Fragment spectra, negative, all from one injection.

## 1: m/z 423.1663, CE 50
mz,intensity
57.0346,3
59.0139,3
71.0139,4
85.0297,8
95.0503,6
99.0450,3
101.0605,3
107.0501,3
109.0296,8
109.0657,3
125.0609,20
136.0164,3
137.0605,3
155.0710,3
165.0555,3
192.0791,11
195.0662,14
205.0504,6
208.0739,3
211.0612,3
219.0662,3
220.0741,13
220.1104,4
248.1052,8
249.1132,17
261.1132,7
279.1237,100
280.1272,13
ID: Ion formula probably C21H27O9-. Estimated probability 0.81.
Fragment ions: m/z 279.1237 C15H19O5- | m/z 261.1132 C15H17O4- | m/z 249.1132 C14H17O4- | m/z 220.0741 C12H12O4-• | m/z 205.0504 C11H9O4- | m/z 195.0662 C10H11O4- | m/z 192.0791 C11H12O3-• | m/z 125.0609 C7H9O2- | m/z 109.0296 C6H5O2- | m/z 95.0503 C6H7O- | m/z 85.0297 C4H5O2-

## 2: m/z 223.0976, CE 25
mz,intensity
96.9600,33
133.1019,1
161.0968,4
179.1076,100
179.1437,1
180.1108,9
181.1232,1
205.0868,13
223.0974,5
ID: C12H15O4-; most likely C12H16O4 as [M-H]-. No structure assigned. Estimated probability 0.96.
Candidates for C12H16O4 [M-H]-, with the chance of each: Olivetolcarboxylic acid, CCCCCc1cc(O)cc(O)c1C(=O)O: 0.15 | other: 0.85
Fragment ions: m/z 223.0974 precursor | m/z 205.0868 C12H13O3- (H2O lost) | m/z 179.1076 C11H15O2- (CO2 lost)

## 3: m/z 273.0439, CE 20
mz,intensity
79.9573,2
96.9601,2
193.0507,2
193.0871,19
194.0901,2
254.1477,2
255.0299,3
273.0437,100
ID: C11H13O6S-; most likely C11H14O6S as [M-H]-. No structure assigned. Estimated probability 0.97.
Candidates for C11H14O6S [M-H]-, with the chance of each: [4-(4-hydroxybut-1-enyl)-2-methoxyphenyl] hydrogen sulfate, COc1cc(C=CCCO)ccc1OS(=O)(=O)O: 0.11 | COc1cc(C=CC(C)O)ccc1OS(=O)(=O)O (in silico): 0.06 | other: 0.83
Fragment ions: m/z 273.0437 precursor | m/z 193.0871 C11H13O3- (SO3 lost) | m/z 193.0507 C10H9O4- (CH4O2S lost) | m/z 96.9601 HO4S-

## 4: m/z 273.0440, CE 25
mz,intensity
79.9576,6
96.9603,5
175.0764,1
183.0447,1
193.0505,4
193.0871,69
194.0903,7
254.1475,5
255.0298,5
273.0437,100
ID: C11H13O6S-; most likely C11H14O6S as [M-H]-. No structure assigned. Likely class: Organic sulfuric acids and derivatives. Estimated probability 0.98.
Candidates for C11H14O6S [M-H]-, with the chance of each: [4-(4-hydroxybut-1-enyl)-2-methoxyphenyl] hydrogen sulfate, COc1cc(C=CCCO)ccc1OS(=O)(=O)O: 0.11 | COc1cc(C=CC(C)O)ccc1OS(=O)(=O)O (in silico): 0.06 | other: 0.83
Fragment ions: m/z 273.0437 precursor | m/z 193.0871 C11H13O3- (SO3 lost) | m/z 193.0505 C10H9O4- (CH4O2S lost) | m/z 96.9603 HO4S-

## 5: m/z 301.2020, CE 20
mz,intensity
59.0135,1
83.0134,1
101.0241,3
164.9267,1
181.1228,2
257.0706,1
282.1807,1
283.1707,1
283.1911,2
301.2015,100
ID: C16H29O5-; most likely C16H30O5 as [M-H]-. No structure assigned. Estimated probability 0.83.
Fragment ions: m/z 301.2015 precursor | m/z 283.1911 C16H27O4- (H2O lost) | m/z 181.1228 C11H17O2- | m/z 101.0241 C4H5O3- | m/z 83.0134 C4H3O2- | m/z 59.0135 C2H3O2-

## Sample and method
Species named by the depositors: Homo sapiens
Dataset: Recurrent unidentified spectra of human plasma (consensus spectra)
